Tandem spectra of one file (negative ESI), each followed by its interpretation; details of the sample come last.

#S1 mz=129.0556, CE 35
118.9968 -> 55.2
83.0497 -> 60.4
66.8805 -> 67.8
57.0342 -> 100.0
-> Ion formula C6H9O3-; adduct and structure open. (p = 0.97). Eluted at 15.8 min.
Peaks:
- 57.0342: C3H5O- (C3H4O2 lost)
- 83.0497: C5H7O- (CH2O2 lost)

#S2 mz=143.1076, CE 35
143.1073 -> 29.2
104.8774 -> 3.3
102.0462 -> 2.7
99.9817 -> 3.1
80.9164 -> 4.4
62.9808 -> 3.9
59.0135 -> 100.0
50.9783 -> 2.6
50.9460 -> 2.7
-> C8H15O2-; most likely C8H16O2 as [M-H]-. No structure assigned. (p = 0.95). Eluted at 15.8 min.
Peaks:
- 59.0135: C2H3O2- (C6H12 lost)
- 143.1073: precursor
Chance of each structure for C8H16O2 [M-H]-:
- Hexyl acetate, CCCCCCOC(C)=O 25%
- something else 75%

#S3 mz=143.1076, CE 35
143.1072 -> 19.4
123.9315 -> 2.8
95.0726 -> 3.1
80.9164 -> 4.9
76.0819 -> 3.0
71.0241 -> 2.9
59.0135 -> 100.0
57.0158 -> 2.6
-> C8H15O2-; most likely C8H16O2 as [M-H]-. No structure assigned. (p = 0.95). Eluted at 16.6 min.
Peaks:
- 59.0135: C2H3O2- (C6H12 lost)
- 143.1072: precursor
Chance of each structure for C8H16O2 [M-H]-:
- Hexyl acetate, CCCCCCOC(C)=O 25%
- something else 75%

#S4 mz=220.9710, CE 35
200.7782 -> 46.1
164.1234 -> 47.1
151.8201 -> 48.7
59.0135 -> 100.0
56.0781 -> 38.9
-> No confident match or formula. Eluted at 18.6 min.

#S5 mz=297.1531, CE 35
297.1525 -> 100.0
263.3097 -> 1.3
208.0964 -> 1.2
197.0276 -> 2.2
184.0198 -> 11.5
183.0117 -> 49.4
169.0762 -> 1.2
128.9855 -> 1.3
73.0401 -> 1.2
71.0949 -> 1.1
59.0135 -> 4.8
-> C16H25O3S-; most likely C16H26O3S as [M-H]-. No structure assigned. (p = 0.97). Eluted at 19.4 min.
Peaks:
- 59.0135: C2H3O2-
- 183.0117: C8H7O3S- (C8H18 lost)
- 184.0198: C8H8O3S-•
- 197.0276: C9H9O3S- (C7H16 lost)
- 297.1525: precursor
Chance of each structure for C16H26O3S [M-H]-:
- 4-decan-3-ylbenzenesulfonic acid, CCCCCCCC(CC)c1ccc(S(=O)(=O)O)cc1 4%
- C10-LAS, CCCCCCC(CCC)c1ccc(S(=O)(=O)O)cc1 4%
- 4-decan-2-ylbenzenesulfonic acid, CCCCCCCCC(C)c1ccc(S(=O)(=O)O)cc1 3%
- something else 89%

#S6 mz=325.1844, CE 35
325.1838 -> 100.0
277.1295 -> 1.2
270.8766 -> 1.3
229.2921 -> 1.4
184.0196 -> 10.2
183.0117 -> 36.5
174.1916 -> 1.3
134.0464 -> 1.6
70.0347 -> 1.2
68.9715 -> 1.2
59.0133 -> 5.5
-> C18H29O3S-; most likely C18H30O3S as [M-H]-. No structure assigned. (p = 0.96). Eluted at 19.6 min.
Peaks:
- 59.0133: C2H3O2-
- 183.0117: C8H7O3S- (C10H22 lost)
- 184.0196: C8H8O3S-•
- 325.1838: precursor
Chance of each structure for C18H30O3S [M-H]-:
- 4-dodecan-3-ylbenzenesulfonic acid, CCCCCCCCCC(CC)c1ccc(S(=O)(=O)O)cc1 7%
- Dodecylbenzenesulfonic acid, CCCCCCCCCCCCc1ccc(S(=O)(=O)O)cc1 7%
- 4-dodecan-2-ylbenzenesulfonic acid, CCCCCCCCCCC(C)c1ccc(S(=O)(=O)O)cc1 6%
- something else 80%

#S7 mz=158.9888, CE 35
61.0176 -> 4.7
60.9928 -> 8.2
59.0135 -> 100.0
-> Unknown. Eluted at 20.7 min.

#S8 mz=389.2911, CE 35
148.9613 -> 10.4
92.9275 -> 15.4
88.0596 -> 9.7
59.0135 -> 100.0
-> Ion formula C21H41O6-; adduct and structure open. (p = 0.91). Eluted at 21.2 min.
Peaks:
- 59.0135: C2H3O2-

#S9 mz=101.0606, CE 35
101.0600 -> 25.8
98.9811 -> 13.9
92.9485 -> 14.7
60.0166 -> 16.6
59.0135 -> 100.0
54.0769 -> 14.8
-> C5H9O2-; most likely C5H10O2 as [M-H]-. No structure assigned. (p = 0.92). Eluted at 21.5 min.
Peaks:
- 59.0135: C2H3O2- (C3H6 lost)
- 101.0600: precursor
Chance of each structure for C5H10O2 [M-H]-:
- Propyl acetate, CCCOC(C)=O 8%
- Isopropyl acetate, CC(=O)OC(C)C 6%
- Methyl butyrate, CCCC(=O)OC 4%
- something else 82%

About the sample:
Organism: Vibrio cholerae
MS platform: Thermo Fusion Orbitrap
Material: bacterial cells
Strain: N16961 background
Method: hilic neg
Sample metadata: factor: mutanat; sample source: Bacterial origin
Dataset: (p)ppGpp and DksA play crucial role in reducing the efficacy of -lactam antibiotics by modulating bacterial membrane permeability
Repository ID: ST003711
